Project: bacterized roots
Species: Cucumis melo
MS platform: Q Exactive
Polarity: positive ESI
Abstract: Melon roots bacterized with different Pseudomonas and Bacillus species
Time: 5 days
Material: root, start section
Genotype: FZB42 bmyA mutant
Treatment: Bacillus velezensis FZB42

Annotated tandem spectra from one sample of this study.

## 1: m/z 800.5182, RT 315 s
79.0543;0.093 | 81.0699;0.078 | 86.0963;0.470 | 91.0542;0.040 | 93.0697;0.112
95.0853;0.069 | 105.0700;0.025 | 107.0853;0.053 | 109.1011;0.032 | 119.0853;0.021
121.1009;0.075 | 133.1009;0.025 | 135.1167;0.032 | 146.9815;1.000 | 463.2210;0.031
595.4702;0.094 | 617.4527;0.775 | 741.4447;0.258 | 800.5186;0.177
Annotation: C44H76NNaO8P+; most likely C44H76NO8P as [M+Na]+. No structure assigned. Class: Glycerophospholipids. Estimated probability 0.95.
Annotated peaks: 79.0543: C6H7+; 81.0699: C6H9+; 86.0963: C5H12N+; 91.0542: C7H7+; 93.0697: C7H9+; 95.0853: C7H11+; 107.0853: C8H11+; 121.1009: C9H13+; 146.9815: C2H5NaO4P+; 741.4447: C41H67NaO8P+ (loss of C3H9N); 800.5186: C44H76NNaO8P+ precursor

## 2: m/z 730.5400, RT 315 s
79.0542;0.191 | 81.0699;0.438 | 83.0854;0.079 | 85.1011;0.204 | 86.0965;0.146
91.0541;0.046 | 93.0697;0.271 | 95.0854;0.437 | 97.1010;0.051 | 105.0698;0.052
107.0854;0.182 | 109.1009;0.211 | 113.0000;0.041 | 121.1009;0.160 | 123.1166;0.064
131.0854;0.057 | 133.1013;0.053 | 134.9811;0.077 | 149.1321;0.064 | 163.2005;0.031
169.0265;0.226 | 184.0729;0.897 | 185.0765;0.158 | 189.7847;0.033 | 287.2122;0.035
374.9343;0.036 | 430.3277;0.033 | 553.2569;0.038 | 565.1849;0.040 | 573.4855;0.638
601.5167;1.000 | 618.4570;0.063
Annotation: [M+H]+ of PC 32:2, C40H76NO8P (rule-based lipid annotation). Only the total of carbons and double bonds is known.
Annotated peaks: 79.0542: C6H7+; 81.0699: C6H9+; 83.0854: C6H11+; 85.1011: C6H13+; 86.0965: C5H12N+; 91.0541: C7H7+; 93.0697: C7H9+; 95.0854: C7H11+; 97.1010: C7H13+; 105.0698: C8H9+; 107.0854: C8H11+; 109.1009: C8H13+; 113.0000: CH6O4P+; 121.1009: C9H13+; 123.1166: C9H15+; 131.0854: C10H11+; 133.1013: C10H13+; 149.1321: C11H17+; 169.0265: C4H10O5P+; 184.0729: C5H15NO4P+; 573.4855: C37H65O4+ (loss of C3H12NO4P); 601.5167: C39H69O4+ (loss of CH8NO4P)

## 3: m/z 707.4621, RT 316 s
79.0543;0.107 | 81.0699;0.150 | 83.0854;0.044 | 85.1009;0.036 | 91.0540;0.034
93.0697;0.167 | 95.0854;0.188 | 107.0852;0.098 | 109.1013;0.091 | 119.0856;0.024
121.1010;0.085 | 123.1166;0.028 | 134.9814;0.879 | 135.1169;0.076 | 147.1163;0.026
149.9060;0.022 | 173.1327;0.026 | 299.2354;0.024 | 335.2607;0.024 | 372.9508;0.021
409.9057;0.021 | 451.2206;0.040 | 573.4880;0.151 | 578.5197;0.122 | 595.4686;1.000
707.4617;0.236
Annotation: C38H69NaO8P+; most likely C38H69O8P as [M+Na]+. No structure assigned. Class: Glycerophospholipids. Estimated probability 0.97.
Possible structures for C38H69O8P [M+Na]+ (probability): CCC=CCC=CCC=CCCCCCCCC(=O)OC(COC(=O)CCCCCCCCCCCCCCC)COP(=O)(O)OC, p=0.30; CCC=CCC=CCC=CCCCCCCCCCC(=O)OC(COC(=O)CCCCCCCCCCCCC)COP(=O)(O)OC, p=0.04; CCC=CCC=CCC=CCCCCCCCC(=O)OCC(COP(=O)(O)OC)OC(=O)CCCCCCCCCCCCCCC (in silico), p=0.03; other, p=0.63
Annotated peaks: 79.0543: C6H7+; 81.0699: C6H9+; 83.0854: C6H11+; 93.0697: C7H9+; 95.0854: C7H11+; 107.0852: C8H11+; 109.1013: C8H13+; 121.1010: C9H13+; 134.9814: CH5NaO4P+; 135.1169: C10H15+; 573.4880: C37H65O4+ (loss of CH4NaO4P); 707.4617: C38H69NaO8P+ precursor

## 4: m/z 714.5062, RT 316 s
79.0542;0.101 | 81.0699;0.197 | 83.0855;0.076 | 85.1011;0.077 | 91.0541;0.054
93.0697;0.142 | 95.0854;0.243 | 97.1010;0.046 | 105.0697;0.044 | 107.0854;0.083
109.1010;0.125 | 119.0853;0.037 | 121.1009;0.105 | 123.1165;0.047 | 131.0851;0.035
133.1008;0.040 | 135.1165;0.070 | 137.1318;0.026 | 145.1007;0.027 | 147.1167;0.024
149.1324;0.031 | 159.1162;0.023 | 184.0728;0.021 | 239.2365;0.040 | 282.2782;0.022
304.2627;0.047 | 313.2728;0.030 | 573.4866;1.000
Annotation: Level 3: PE 34:3 | C39H72NO8P | [M+H]+.
Annotated peaks: 79.0542: C6H7+; 81.0699: C6H9+; 83.0855: C6H11+; 85.1011: C6H13+; 91.0541: C7H7+; 93.0697: C7H9+; 95.0854: C7H11+; 97.1010: C7H13+; 105.0697: C8H9+; 107.0854: C8H11+; 109.1010: C8H13+; 121.1009: C9H13+; 123.1165: C9H15+; 133.1008: C10H13+; 135.1165: C10H15+; 304.2627: C20H34NO+; 573.4866: C37H65O4+ (loss of C2H8NO4P)

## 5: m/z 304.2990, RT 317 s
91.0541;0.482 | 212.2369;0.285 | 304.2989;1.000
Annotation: Composition C21H38N+; not identified further. Class: Benzene and substituted derivatives. Estimated probability 1.00.
Annotated peaks: 91.0541: C7H7+; 212.2369: C14H30N+ (loss of C7H8); 304.2989: C21H38N+ precursor

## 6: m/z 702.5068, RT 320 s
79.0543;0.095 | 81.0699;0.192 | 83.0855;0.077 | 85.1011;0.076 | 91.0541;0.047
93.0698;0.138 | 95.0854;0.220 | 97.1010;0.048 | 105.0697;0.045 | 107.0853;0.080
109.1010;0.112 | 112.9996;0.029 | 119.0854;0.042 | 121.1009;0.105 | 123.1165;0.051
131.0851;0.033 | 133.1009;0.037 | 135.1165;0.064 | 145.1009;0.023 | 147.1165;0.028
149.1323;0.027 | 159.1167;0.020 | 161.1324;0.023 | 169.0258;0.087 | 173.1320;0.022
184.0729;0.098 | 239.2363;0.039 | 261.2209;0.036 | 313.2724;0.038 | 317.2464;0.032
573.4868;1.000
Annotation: Composition C38H73NO8P+; not identified further. Class: Glycerophospholipids. Estimated probability 0.99.
Annotated peaks: 79.0543: C6H7+; 81.0699: C6H9+; 83.0855: C6H11+; 85.1011: C6H13+; 91.0541: C7H7+; 93.0698: C7H9+; 95.0854: C7H11+; 97.1010: C7H13+; 105.0697: C8H9+; 107.0853: C8H11+; 109.1010: C8H13+; 119.0854: C9H11+; 121.1009: C9H13+; 123.1165: C9H15+; 135.1165: C10H15+; 169.0258: C4H10O5P+; 184.0729: C5H15NO4P+; 573.4868: C37H65O4+ (loss of CH8NO4P)

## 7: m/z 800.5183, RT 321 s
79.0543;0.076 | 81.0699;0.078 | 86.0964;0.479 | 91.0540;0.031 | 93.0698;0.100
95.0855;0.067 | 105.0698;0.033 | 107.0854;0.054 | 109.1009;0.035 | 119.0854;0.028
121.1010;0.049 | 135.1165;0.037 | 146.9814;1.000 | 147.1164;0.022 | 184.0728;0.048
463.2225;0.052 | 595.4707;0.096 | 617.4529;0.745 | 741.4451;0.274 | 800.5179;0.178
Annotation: C44H76NNaO8P+; most likely C44H76NO8P as [M+Na]+. No structure assigned. Class: Glycerophospholipids. Estimated probability 0.95.
Annotated peaks: 79.0543: C6H7+; 81.0699: C6H9+; 86.0964: C5H12N+; 93.0698: C7H9+; 95.0855: C7H11+; 107.0854: C8H11+; 121.1010: C9H13+; 146.9814: C2H5NaO4P+; 741.4451: C41H67NaO8P+ (loss of C3H9N); 800.5179: C44H76NNaO8P+ precursor

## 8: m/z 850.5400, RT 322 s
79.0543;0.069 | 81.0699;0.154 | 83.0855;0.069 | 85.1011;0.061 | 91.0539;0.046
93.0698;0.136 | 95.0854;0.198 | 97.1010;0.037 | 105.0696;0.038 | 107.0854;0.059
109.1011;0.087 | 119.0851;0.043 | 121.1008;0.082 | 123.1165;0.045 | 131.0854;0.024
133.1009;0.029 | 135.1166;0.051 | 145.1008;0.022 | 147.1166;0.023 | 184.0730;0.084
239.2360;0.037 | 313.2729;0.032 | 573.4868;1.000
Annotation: [M+NH4]+ of PI 34:3, C43H77O13P (rule-based lipid annotation).
Annotated peaks: 79.0543: C6H7+; 81.0699: C6H9+; 83.0855: C6H11+; 85.1011: C6H13+; 91.0539: C7H7+; 93.0698: C7H9+; 95.0854: C7H11+; 107.0854: C8H11+; 109.1011: C8H13+; 119.0851: C9H11+; 121.1008: C9H13+; 123.1165: C9H15+; 135.1166: C10H15+; 573.4868: C37H65O4+

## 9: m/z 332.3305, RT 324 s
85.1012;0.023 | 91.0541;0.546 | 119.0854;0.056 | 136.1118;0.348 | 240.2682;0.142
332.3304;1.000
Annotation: Composition C23H42N+; not identified further. Class: Benzene and substituted derivatives. Estimated probability 1.00.
Annotated peaks: 85.1012: C6H13+; 91.0541: C7H7+; 119.0854: C9H11+; 136.1118: C9H14N+ (loss of C14H28); 240.2682: C16H34N+ (loss of C7H8); 332.3304: C23H42N+ precursor

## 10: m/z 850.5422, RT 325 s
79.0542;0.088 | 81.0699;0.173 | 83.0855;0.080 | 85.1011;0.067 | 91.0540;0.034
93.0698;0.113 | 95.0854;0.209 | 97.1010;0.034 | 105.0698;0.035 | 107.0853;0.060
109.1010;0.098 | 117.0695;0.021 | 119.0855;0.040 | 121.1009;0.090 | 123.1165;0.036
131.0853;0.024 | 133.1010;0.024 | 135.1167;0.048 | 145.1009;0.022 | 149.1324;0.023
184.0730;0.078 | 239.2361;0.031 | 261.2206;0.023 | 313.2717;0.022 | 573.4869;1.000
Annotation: phosphatidylinositol; PI 34:3; C43H77O13P; [M+NH4]+.
Annotated peaks: 79.0542: C6H7+; 81.0699: C6H9+; 83.0855: C6H11+; 85.1011: C6H13+; 93.0698: C7H9+; 95.0854: C7H11+; 107.0853: C8H11+; 109.1010: C8H13+; 119.0855: C9H11+; 121.1009: C9H13+; 135.1167: C10H15+; 573.4869: C37H65O4+

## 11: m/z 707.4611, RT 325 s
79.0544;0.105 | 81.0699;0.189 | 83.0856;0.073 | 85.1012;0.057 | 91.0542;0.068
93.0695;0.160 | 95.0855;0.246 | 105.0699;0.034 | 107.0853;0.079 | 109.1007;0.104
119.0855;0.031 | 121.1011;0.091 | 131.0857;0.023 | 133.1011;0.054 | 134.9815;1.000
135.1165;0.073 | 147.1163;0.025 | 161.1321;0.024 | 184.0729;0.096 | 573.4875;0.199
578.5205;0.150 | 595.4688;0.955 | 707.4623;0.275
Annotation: C38H69NaO8P+; most likely C38H69O8P as [M+Na]+. No structure assigned. Class: Glycerophospholipids. Estimated probability 0.93.
Possible structures for C38H69O8P [M+Na]+ (probability): CCC=CCC=CCC=CCCCCCCCC(=O)OC(COC(=O)CCCCCCCCCCCCCCC)COP(=O)(O)OC, p=0.30; CCC=CCC=CCC=CCCCCCCCC(=O)OCC(COP(=O)(O)OC)OC(=O)CCCCCCCCCCCCCCC (in silico), p=0.04; CCCCC=CCC=CCCCCCCCC(=O)OC(COC(=O)CCCCCCCC=CCCCCCCC)COP(=O)(O)OC, p=0.03; other, p=0.63
Annotated peaks: 79.0544: C6H7+; 81.0699: C6H9+; 83.0856: C6H11+; 85.1012: C6H13+; 91.0542: C7H7+; 93.0695: C7H9+; 95.0855: C7H11+; 107.0853: C8H11+; 109.1007: C8H13+; 121.1011: C9H13+; 133.1011: C10H13+; 134.9815: CH5NaO4P+; 135.1165: C10H15+; 573.4875: C37H65O4+ (loss of CH4NaO4P); 707.4623: C38H69NaO8P+ precursor

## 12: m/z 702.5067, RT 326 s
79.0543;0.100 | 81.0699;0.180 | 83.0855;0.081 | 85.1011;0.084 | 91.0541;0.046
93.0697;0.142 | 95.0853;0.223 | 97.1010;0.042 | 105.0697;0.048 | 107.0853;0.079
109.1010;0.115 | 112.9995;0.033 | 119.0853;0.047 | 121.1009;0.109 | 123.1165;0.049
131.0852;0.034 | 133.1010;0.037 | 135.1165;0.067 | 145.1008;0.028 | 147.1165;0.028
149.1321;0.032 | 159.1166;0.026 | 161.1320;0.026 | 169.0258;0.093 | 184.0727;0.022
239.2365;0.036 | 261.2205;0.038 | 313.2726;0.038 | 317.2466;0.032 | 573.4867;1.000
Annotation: Composition C38H73NO8P+; not identified further. Class: Glycerophospholipids. Estimated probability 0.99.
Annotated peaks: 79.0543: C6H7+; 81.0699: C6H9+; 83.0855: C6H11+; 85.1011: C6H13+; 91.0541: C7H7+; 93.0697: C7H9+; 95.0853: C7H11+; 97.1010: C7H13+; 105.0697: C8H9+; 107.0853: C8H11+; 109.1010: C8H13+; 119.0853: C9H11+; 121.1009: C9H13+; 123.1165: C9H15+; 135.1165: C10H15+; 169.0258: C4H10O5P+; 573.4867: C37H65O4+ (loss of CH8NO4P)

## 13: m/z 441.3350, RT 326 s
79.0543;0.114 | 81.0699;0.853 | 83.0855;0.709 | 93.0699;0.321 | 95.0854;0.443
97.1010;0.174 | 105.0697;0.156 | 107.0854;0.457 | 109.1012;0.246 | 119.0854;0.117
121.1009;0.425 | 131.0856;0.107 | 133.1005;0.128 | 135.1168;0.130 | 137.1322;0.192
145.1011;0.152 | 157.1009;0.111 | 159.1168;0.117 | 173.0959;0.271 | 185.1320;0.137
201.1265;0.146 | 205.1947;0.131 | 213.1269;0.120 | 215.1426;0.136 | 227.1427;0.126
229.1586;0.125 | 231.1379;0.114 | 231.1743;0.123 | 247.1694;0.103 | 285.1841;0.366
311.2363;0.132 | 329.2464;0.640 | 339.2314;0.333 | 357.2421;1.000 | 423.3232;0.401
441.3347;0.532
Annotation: Best ion formula, uncertain: C29H45O3+. Estimated probability 0.69.
Annotated peaks: 79.0543: C6H7+; 81.0699: C6H9+; 83.0855: C6H11+; 93.0699: C7H9+; 95.0854: C7H11+; 97.1010: C7H13+; 105.0697: C8H9+; 107.0854: C8H11+; 109.1012: C8H13+; 119.0854: C9H11+; 121.1009: C9H13+; 131.0856: C10H11+; 133.1005: C10H13+; 135.1168: C10H15+; 137.1322: C10H17+; 145.1011: C11H13+; 157.1009: C12H13+; 159.1168: C12H15+; 173.0959: C12H13O+; 185.1320: C14H17+; 201.1265: C14H17O+; 205.1947: C15H25+; 213.1269: C15H17O+; 215.1426: C15H19O+; 227.1427: C16H19O+; 229.1586: C16H21O+; 231.1379: C15H19O2+; 231.1743: C16H23O+; 247.1694: C16H23O2+ (loss of C13H22O); 285.1841: C19H25O2+ (loss of C10H20O); 311.2363: C22H31O+ (loss of C7H14O2); 329.2464: C22H33O2+ (loss of C7H12O); 339.2314: C23H31O2+ (loss of C6H14O); 357.2421: C23H33O3+ (loss of C6H12); 423.3232: C29H43O2+ (loss of H2O); 441.3347: C29H45O3+ precursor

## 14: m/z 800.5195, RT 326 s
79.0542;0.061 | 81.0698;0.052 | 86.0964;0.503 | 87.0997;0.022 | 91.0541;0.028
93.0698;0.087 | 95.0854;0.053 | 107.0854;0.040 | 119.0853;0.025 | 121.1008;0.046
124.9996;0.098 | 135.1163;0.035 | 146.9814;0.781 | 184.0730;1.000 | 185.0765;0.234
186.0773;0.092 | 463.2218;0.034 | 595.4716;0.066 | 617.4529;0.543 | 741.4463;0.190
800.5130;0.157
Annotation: Composition C44H76NNaO8P+; not identified further. Class: Glycerophospholipids. Estimated probability 0.97.
Annotated peaks: 79.0542: C6H7+; 81.0698: C6H9+; 86.0964: C5H12N+; 93.0698: C7H9+; 95.0854: C7H11+; 107.0854: C8H11+; 121.1008: C9H13+; 146.9814: C2H5NaO4P+; 741.4463: C41H67NaO8P+ (loss of C3H9N); 800.5130: C44H76NNaO8P+ precursor

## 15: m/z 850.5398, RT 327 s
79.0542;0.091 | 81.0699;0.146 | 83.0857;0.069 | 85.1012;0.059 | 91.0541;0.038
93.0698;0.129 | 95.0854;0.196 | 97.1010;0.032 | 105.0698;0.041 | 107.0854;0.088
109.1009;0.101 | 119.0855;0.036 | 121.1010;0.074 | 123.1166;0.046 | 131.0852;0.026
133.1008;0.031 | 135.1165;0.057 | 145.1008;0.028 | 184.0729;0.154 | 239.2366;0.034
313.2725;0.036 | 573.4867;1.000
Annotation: [M+NH4]+ of PI 34:3, C43H77O13P (rule-based lipid annotation).
Annotated peaks: 79.0542: C6H7+; 81.0699: C6H9+; 83.0857: C6H11+; 85.1012: C6H13+; 93.0698: C7H9+; 95.0854: C7H11+; 105.0698: C8H9+; 107.0854: C8H11+; 109.1009: C8H13+; 121.1010: C9H13+; 123.1166: C9H15+; 135.1165: C10H15+; 573.4867: C37H65O4+

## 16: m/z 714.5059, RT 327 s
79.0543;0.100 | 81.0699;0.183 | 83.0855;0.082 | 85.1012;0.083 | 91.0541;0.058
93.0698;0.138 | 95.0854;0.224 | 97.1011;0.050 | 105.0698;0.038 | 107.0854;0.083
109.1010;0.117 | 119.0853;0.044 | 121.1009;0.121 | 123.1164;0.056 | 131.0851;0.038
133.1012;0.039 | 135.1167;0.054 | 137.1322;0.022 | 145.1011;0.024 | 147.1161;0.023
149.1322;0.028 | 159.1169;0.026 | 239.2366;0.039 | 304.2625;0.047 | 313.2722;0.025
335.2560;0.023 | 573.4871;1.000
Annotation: PE 34:3, C39H72NO8P, [M+H]+; phosphatidylethanolamine by its class-specific fragments.
Annotated peaks: 79.0543: C6H7+; 81.0699: C6H9+; 83.0855: C6H11+; 85.1012: C6H13+; 91.0541: C7H7+; 93.0698: C7H9+; 95.0854: C7H11+; 97.1011: C7H13+; 107.0854: C8H11+; 109.1010: C8H13+; 119.0853: C9H11+; 121.1009: C9H13+; 123.1164: C9H15+; 135.1167: C10H15+; 304.2625: C20H34NO+; 573.4871: C37H65O4+ (loss of C2H8NO4P)

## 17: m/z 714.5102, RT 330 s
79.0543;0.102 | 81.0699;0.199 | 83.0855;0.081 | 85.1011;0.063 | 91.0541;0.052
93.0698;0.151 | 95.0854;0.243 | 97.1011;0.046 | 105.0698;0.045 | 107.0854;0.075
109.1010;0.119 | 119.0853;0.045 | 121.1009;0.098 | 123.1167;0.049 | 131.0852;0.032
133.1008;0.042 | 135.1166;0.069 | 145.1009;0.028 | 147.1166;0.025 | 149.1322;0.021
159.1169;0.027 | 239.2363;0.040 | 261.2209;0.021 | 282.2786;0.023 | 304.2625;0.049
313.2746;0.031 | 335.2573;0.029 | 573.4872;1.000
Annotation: Fragments are those of a phosphatidylethanolamine. Mass fits PE 34:3, C39H72NO8P, as [M+H]+.
Annotated peaks: 79.0543: C6H7+; 81.0699: C6H9+; 83.0855: C6H11+; 85.1011: C6H13+; 91.0541: C7H7+; 93.0698: C7H9+; 95.0854: C7H11+; 97.1011: C7H13+; 105.0698: C8H9+; 107.0854: C8H11+; 109.1010: C8H13+; 119.0853: C9H11+; 121.1009: C9H13+; 123.1167: C9H15+; 133.1008: C10H13+; 135.1166: C10H15+; 304.2625: C20H34NO+; 573.4872: C37H65O4+ (loss of C2H8NO4P)

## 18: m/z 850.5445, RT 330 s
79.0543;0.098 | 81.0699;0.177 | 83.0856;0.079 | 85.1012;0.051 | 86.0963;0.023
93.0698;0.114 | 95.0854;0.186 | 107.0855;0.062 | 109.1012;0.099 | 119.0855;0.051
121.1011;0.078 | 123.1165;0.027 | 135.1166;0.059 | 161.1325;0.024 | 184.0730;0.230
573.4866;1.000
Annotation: Composition C43H81NO13P+; not identified further. Class: Glycerophospholipids. Estimated probability 0.99.
Annotated peaks: 79.0543: C6H7+; 81.0699: C6H9+; 83.0856: C6H11+; 85.1012: C6H13+; 93.0698: C7H9+; 95.0854: C7H11+; 107.0855: C8H11+; 109.1012: C8H13+; 119.0855: C9H11+; 121.1011: C9H13+; 135.1166: C10H15+; 184.0730: C5H15NO4P+; 573.4866: C37H65O4+
